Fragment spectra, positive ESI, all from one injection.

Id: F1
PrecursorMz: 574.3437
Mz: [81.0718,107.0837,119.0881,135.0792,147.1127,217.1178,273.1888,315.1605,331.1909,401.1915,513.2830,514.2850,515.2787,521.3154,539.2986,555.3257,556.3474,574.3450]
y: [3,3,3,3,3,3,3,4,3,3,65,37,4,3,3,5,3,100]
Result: Unassigned. Observed at 3.2 min.

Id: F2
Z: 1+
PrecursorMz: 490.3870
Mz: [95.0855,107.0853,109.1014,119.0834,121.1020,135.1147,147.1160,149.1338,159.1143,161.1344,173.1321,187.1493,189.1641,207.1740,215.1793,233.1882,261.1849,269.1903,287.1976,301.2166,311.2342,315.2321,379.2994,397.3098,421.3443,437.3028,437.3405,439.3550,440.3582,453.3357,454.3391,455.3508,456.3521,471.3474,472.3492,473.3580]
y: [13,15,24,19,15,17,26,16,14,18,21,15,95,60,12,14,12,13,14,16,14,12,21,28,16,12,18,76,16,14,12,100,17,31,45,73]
label: ["C7H11+","C8H11+","C8H13+",null,null,null,null,null,null,null,"C13H17+","C14H19+","C14H21+","C14H23O+","C16H23+",null,"C17H25O2+","C19H25O+",null,"C20H29O2+",null,"C21H31O2+","C27H39O+","C27H41O2+ (loss of C3H11NO2)",null,null,"C30H45O2+ (loss of 2 H2O + NH3)",null,null,null,null,"C30H47O3+ (loss of H2O + NH3)",null,null,null,null]
Result: Likely formula C30H48O4 ([M+NH4]+, ion C30H52NO4+). (p = 0.95). Observed at 3.5 min.

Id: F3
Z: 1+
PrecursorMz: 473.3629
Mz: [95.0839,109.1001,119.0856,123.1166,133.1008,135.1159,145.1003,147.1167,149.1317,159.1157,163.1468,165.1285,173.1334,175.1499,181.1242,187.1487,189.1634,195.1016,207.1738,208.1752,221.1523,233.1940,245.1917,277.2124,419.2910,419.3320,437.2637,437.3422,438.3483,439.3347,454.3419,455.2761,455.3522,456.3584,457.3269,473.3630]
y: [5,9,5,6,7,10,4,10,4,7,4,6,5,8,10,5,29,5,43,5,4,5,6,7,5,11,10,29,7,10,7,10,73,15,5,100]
label: [null,null,"C9H11+",null,null,null,null,null,null,null,null,"C11H17O+","C13H17+",null,"C11H17O2+","C14H19+","C14H21+","C11H15O3+","C14H23O+",null,null,null,"C17H25O+",null,null,"C30H43O+ (loss of 3 H2O)",null,"C30H45O2+ (loss of 2 H2O)",null,null,null,null,"C30H47O3+ (loss of H2O)",null,null,"precursor"]
Result: Ion formula C30H49O4+; adduct and structure open. (p = 1.00). Observed at 3.6 min.

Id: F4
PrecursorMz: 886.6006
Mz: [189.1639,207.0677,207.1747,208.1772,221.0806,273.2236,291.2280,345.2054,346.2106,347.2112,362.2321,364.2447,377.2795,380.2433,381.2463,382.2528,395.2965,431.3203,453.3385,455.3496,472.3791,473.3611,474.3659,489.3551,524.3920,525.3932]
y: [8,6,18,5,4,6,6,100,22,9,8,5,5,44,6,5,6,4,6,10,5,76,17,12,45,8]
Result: No confident match or formula. Observed at 3.8 min.

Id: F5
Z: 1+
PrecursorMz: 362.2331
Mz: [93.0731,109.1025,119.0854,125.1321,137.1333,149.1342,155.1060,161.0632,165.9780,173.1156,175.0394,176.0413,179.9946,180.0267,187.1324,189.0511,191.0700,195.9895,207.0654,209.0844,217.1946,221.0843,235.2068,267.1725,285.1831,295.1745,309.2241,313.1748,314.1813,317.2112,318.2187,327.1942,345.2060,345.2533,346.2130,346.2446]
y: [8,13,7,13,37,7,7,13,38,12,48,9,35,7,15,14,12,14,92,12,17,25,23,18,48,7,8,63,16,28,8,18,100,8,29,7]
label: [null,"C8H13+","C9H11+","C9H17+","C10H17+",null,null,null,null,null,"C10H7O3+",null,null,null,"C10H19O3+",null,"C11H11O3+",null,"C11H11O4+",null,"C16H25+",null,"C16H27O+",null,null,null,null,null,null,"C20H29O3+ (loss of CH3NO)",null,null,"C21H29O4+ (loss of NH3)",null,"C21H30O4+•",null]
Result: Ion formula C21H32NO4+; adduct and structure open. (p = 0.94). Observed at 3.8 min.

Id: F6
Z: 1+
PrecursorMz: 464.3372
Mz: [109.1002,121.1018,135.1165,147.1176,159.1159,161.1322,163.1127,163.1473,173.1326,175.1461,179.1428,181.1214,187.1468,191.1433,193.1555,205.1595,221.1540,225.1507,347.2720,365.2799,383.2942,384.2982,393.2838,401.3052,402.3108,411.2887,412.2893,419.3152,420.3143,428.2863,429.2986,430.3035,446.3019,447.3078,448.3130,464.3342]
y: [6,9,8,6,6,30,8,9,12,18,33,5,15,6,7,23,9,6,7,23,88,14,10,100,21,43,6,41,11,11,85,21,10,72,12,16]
label: [null,null,null,null,null,null,"C11H15O+",null,"C13H17+",null,"C12H19O+",null,null,"C13H19O+",null,"C14H21O+","C14H21O2+","C13H21O3+",null,null,"C26H39O2+ (loss of CH7NO3)",null,null,"C26H41O3+ (loss of CH5NO2)",null,"C27H39O3+ (loss of 2 H2O + NH3)",null,"C26H43O4+ (loss of CH3NO)","C25H42NO4+ (loss of C2H4O)",null,null,null,"C27H42O5+•",null,null,"precursor"]
Result: Likely formula C27H42O5 ([M+NH4]+, ion C27H46NO5+). (p = 0.94). Observed at 3.8 min.

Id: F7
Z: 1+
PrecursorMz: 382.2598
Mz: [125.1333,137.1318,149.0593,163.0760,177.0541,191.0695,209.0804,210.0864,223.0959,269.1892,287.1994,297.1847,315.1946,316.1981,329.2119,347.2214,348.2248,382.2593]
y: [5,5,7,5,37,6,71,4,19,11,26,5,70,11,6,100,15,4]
label: ["C9H17+",null,"C9H9O2+","C10H11O2+",null,null,"C11H13O4+",null,"C12H15O4+",null,null,"C20H25O2+ (loss of CH11NO3)","C20H27O3+ (loss of CH9NO2)",null,"C21H29O3+ (loss of 2 H2O + NH3)","C21H31O4+ (loss of H2O + NH3)",null,"precursor"]
Result: Likely formula C21H32O5 ([M+NH4]+, ion C21H36NO5+). (p = 0.99). Observed at 4.1 min.

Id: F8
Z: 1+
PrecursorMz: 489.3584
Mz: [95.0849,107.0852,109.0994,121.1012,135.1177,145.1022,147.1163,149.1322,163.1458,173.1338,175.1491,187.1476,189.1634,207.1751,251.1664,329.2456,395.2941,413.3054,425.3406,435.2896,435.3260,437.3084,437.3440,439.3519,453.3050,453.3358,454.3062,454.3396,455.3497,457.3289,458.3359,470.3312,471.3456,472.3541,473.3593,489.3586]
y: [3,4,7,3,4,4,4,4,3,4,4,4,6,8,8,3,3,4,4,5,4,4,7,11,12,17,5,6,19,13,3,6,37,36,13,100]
label: ["C7H11+","C8H11+",null,null,null,"C11H13+",null,null,null,"C13H17+",null,null,"C14H21+","C14H23O+","C15H23O3+",null,"C27H39O2+ (loss of C3H10O3)","C27H41O3+ (loss of C3H8O2)","C29H45O2+ (loss of CH2O2 + H2O)",null,"C30H43O2+ (loss of 3 H2O)","C29H41O3+ (loss of CH8O2)",null,null,null,"C30H45O3+ (loss of 2 H2O)",null,null,null,null,null,null,"C30H47O4+ (loss of H2O)","C30H48O4+•",null,"precursor"]
Result: Ion formula C30H49O5+; adduct and structure open. (p = 0.97). Observed at 4.1 min.

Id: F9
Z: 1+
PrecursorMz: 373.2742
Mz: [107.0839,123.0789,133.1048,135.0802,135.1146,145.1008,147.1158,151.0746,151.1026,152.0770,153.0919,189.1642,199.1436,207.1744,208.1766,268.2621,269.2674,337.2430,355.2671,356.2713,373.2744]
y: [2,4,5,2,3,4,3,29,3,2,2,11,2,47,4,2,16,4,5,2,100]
label: [null,null,null,"C9H11O+",null,"C11H13+",null,null,null,null,"C9H13O2+","C14H21+",null,"C14H23O+",null,null,null,null,null,null,"precursor"]
Result: Ion formula C24H37O3+; adduct and structure open. (p = 0.95). Observed at 4.2 min.

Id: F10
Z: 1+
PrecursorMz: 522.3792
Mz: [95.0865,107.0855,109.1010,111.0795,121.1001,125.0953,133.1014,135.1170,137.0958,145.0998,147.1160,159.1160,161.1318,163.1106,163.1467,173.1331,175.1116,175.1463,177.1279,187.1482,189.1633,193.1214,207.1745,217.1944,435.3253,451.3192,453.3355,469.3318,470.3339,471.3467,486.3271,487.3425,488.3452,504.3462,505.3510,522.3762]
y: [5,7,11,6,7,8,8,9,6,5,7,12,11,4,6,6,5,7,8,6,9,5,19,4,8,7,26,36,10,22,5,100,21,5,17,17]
label: ["C7H11+","C8H11+","C8H13+",null,null,null,null,null,"C9H13O+",null,null,null,null,null,null,"C13H17+","C12H15O+",null,"C12H17O+","C14H19+","C14H21+",null,"C14H23O+",null,null,null,null,"C30H45O4+ (loss of 2 H2O + NH3)",null,null,null,"C30H47O5+ (loss of H2O + NH3)",null,null,"C30H49O6+ (loss of NH3)","precursor"]
Result: Likely formula C30H48O6 ([M+NH4]+, ion C30H52NO6+). (p = 0.91). Observed at 4.2 min.

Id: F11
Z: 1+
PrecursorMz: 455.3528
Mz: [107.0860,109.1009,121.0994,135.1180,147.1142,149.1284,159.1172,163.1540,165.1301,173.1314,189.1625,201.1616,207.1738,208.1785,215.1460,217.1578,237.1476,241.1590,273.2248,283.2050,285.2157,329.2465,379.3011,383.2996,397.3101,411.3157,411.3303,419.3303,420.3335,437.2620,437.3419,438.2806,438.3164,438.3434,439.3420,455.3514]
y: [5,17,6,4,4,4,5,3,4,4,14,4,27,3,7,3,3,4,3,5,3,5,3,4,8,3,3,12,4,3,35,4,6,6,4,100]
label: ["C8H11+","C8H13+",null,null,null,null,null,null,null,null,null,null,"C14H23O+",null,null,null,null,"C17H21O+",null,"C20H27O+",null,null,"C27H39O+ (loss of C3H8O2)",null,"C27H41O2+ (loss of C3H6O)",null,null,"C30H43O+ (loss of 2 H2O)",null,null,"C30H45O2+ (loss of H2O)",null,null,null,null,"precursor"]
Result: Ion formula C30H47O3+; adduct and structure open. (p = 1.00). Observed at 4.2 min.

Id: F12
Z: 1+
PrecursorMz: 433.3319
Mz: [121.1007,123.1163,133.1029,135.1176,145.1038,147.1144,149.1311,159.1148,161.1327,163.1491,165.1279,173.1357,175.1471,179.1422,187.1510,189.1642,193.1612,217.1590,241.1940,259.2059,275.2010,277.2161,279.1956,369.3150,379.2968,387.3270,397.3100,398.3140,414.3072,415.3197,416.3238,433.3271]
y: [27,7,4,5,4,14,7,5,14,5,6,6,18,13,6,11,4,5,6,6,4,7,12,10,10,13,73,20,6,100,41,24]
label: [null,null,null,null,null,null,null,null,null,null,"C11H17O+",null,null,null,null,"C14H21+",null,"C15H21O+",null,"C18H27O+","C18H27O2+","C18H29O2+","C17H27O3+","C26H41O+ (loss of CH2O2 + H2O)",null,"C26H43O2+ (loss of CH2O2)","C27H41O2+ (loss of 2 H2O)",null,null,"C27H43O3+ (loss of H2O)",null,null]
Result: Ion formula C27H45O4+; adduct and structure open. (p = 1.00). Observed at 4.4 min.

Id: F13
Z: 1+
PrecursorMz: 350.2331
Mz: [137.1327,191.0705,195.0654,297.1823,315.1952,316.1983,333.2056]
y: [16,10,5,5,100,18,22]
label: ["C10H17+","C11H11O3+","C10H11O4+",null,"C20H27O3+ (loss of H2O + NH3)",null,"C20H29O4+ (loss of NH3)"]
Result: Likely formula C20H28O4 ([M+NH4]+, ion C20H32NO4+). (p = 0.94). Observed at 4.4 min.

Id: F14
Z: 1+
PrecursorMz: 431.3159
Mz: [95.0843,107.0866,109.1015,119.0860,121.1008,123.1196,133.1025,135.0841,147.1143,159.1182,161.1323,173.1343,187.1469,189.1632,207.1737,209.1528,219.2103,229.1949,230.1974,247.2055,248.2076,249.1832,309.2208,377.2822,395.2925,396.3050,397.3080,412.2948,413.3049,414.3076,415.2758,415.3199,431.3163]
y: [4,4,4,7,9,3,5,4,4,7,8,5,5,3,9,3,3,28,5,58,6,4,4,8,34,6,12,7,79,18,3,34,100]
label: [null,"C8H11+","C8H13+","C9H11+",null,null,null,null,null,null,null,"C13H17+",null,null,null,null,"C16H27+","C17H25+",null,"C17H27O+",null,null,null,null,null,null,null,null,"C27H41O3+ (loss of H2O)",null,null,null,"precursor"]
Result: Ion formula C27H43O4+; adduct and structure open. (p = 1.00). Observed at 4.4 min.

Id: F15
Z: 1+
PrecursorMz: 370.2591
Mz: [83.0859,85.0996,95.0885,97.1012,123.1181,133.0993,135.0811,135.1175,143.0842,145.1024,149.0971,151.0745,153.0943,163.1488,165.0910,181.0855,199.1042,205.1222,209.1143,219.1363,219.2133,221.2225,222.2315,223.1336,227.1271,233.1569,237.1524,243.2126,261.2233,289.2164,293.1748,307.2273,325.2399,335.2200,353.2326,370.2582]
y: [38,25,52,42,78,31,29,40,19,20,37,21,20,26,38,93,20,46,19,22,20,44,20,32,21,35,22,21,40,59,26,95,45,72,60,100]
label: ["C6H11+",null,null,"C7H13+",null,null,"C9H11O+",null,null,"C11H13+","C10H13O+",null,null,null,"C10H13O2+","C10H13O3+",null,null,null,null,null,null,null,"C13H19O3+",null,null,"C17H19N+•","C18H27+","C18H29O+","C19H29O2+ (loss of CH7NO3)","C17H25O4+ (loss of C3H11NO)","C19H31O3+ (loss of CH5NO2)","C19H33O4+ (loss of CH3NO)",null,"C20H33O5+ (loss of NH3)","precursor"]
Result: Ion formula C20H36NO5+; adduct and structure open. (p = 0.98). Observed at 4.5 min.

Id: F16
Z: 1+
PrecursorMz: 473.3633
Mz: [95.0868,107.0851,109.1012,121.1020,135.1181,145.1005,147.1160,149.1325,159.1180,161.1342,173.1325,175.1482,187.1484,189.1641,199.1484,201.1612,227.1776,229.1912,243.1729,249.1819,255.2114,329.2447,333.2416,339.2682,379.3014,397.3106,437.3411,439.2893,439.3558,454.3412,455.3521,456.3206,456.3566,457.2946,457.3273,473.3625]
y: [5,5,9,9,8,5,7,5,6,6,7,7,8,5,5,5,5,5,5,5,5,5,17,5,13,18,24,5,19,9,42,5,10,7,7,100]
label: ["C7H11+","C8H11+","C8H13+",null,null,null,null,null,null,null,"C13H17+",null,"C14H19+","C14H21+","C15H19+",null,null,null,null,null,"C19H27+",null,"C21H33O3+","C24H35O+","C27H39O+ (loss of C3H10O3)","C27H41O2+ (loss of C3H8O2)","C30H45O2+ (loss of 2 H2O)",null,null,null,"C30H47O3+ (loss of H2O)",null,null,null,null,"precursor"]
Result: Ion formula C30H49O4+; adduct and structure open. Class: Prenol lipids. (p = 1.00). Observed at 4.6 min.

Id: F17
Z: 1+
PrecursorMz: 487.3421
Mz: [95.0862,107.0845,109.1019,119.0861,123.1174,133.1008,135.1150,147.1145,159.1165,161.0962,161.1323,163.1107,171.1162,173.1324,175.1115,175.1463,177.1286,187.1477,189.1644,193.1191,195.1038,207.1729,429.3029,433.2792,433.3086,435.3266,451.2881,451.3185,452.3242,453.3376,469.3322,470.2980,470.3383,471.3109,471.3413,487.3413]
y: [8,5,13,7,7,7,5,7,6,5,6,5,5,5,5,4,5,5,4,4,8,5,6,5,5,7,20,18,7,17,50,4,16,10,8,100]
label: ["C7H11+",null,"C8H13+","C9H11+",null,null,null,null,null,"C11H13O+",null,null,null,"C13H17+","C12H15O+",null,"C12H17O+","C14H19+","C14H21+",null,null,null,"C27H41O4+ (loss of C3H6O)",null,null,null,null,null,null,null,"C30H45O4+ (loss of H2O)",null,null,"C29H43O5+ (loss of CH4)",null,"precursor"]
Result: Ion formula C30H47O5+; adduct and structure open. (p = 0.91). Observed at 4.6 min.

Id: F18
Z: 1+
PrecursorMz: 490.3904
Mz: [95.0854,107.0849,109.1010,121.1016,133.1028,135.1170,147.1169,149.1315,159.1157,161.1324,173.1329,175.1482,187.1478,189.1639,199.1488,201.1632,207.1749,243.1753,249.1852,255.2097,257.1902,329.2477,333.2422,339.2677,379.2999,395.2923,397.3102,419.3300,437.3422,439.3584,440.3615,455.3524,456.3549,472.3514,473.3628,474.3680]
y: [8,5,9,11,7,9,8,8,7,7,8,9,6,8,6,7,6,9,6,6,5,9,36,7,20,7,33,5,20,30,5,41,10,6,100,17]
label: ["C7H11+","C8H11+","C8H13+",null,null,null,null,null,null,null,"C13H17+",null,"C14H19+","C14H21+","C15H19+","C15H21+","C14H23O+","C17H23O+","C16H25O2+",null,"C18H25O+","C22H33O2+","C21H33O3+",null,"C27H39O+",null,"C27H41O2+ (loss of C3H11NO2)","C30H43O+ (loss of H9NO3)","C30H45O2+ (loss of 2 H2O + NH3)",null,null,"C30H47O3+ (loss of H2O + NH3)",null,null,"C30H49O4+ (loss of NH3)",null]
Result: Best ion formula, uncertain: C30H52NO4+. (p = 0.75). Observed at 4.6 min.

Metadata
Source given for the study: eudicotyledons
MS platform: Maxis II q-TOF
Preparation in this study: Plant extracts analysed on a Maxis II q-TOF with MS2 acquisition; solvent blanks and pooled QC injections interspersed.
Study: Various plant parts
Repository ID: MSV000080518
